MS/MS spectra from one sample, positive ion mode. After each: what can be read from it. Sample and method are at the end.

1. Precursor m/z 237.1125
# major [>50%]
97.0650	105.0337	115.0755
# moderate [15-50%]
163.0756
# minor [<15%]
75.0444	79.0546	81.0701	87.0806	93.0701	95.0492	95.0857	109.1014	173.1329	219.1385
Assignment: Ion C13H17O4+, likely [M+H]+ of C13H16O4; structure open. Likely class: Benzene and substituted derivatives. Retention 479 s.
Annotated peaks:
- 163.0756: C10H11O2+ (C3H6O2 lost)
- 115.0755: C6H11O2+
- 105.0337: C7H5O+
- 97.0650: C6H9O+
- 95.0857: C7H11+
- 95.0492: C6H7O+
- 87.0806: C5H11O+
- 81.0701: C6H9+
- 79.0546: C6H7+
- 75.0444: C3H7O2+

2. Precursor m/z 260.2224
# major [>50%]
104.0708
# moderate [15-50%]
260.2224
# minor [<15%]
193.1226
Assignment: Best ion formula, uncertain: C14H30NO3+. Retention 479 s.
Annotated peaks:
- 260.2224: C14H30NO3+ (precursor)
- 104.0708: C4H10NO2+

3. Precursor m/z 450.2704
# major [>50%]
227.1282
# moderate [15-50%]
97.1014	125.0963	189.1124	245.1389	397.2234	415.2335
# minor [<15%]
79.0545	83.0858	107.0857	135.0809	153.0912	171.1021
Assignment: Best ion formula, uncertain: C21H40NO9+. Retention 480 s.
Annotated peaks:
- 415.2335: C21H35O8+ (H2O + NH3 lost)
- 397.2234: C21H33O7+ (2 H2O + NH3 lost)
- 245.1389: C12H21O5+
- 227.1282: C12H19O4+
- 189.1124: C9H17O4+
- 171.1021: C9H15O3+
- 135.0809: C9H11O+
- 125.0963: C8H13O+
- 107.0857: C8H11+
- 97.1014: C7H13+
- 83.0858: C6H11+

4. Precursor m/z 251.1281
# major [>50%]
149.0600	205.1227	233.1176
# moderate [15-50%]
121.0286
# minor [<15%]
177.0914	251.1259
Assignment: Ion C14H19O4+, likely [M+H]+ of C14H18O4; structure open. Retention 483 s.
Annotated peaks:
- 251.1259: C14H19O4+ (precursor)
- 233.1176: C14H17O3+ (H2O lost)
- 205.1227: C13H17O2+ (CH2O2 lost)
- 149.0600: C9H9O2+
- 121.0286: C7H5O2+
Chance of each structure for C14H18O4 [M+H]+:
- 5-(4-ethoxyphenyl)-3-methyl-5-oxopentanoic acid, CCOc1ccc(C(=O)CC(C)CC(=O)O)cc1: 22%
- 6-(4-ethoxyphenyl)-6-oxohexanoic acid, CCOc1ccc(C(=O)CCCCC(=O)O)cc1: 17%
- not listed: 61%

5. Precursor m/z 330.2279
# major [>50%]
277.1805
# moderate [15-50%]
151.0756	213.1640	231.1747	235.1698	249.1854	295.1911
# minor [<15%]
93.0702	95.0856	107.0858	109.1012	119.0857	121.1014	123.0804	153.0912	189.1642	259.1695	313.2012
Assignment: Composition C17H32NO5+; not identified further. Retention 483 s.
Annotated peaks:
- 313.2012: C17H29O5+ (NH3 lost)
- 295.1911: C17H27O4+ (H2O + NH3 lost)
- 277.1805: C17H25O3+ (2 H2O + NH3 lost)
- 259.1695: C17H23O2+ (H9NO3 lost)
- 249.1854: C16H25O2+ (CH7NO3 lost)
- 235.1698: C15H23O2+ (C2H9NO3 lost)
- 231.1747: C16H23O+ (CH9NO4 lost)
- 213.1640: C16H21+
- 189.1642: C14H21+
- 153.0912: C9H13O2+
- 151.0756: C9H11O2+
- 123.0804: C8H11O+
- 119.0857: C9H11+
- 109.1012: C8H13+
- 107.0858: C8H11+
- 95.0856: C7H11+
- 93.0702: C7H9+

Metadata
Source given for the study: environmental samples
Instrument: Q Exactive
Study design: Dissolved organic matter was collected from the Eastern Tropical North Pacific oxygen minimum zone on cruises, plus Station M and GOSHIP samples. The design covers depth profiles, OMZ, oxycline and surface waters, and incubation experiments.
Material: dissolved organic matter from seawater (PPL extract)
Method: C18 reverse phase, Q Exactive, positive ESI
Extract: solid phase extraction (PPL), methanol
Study: Lab ETNP 2017 and 2018
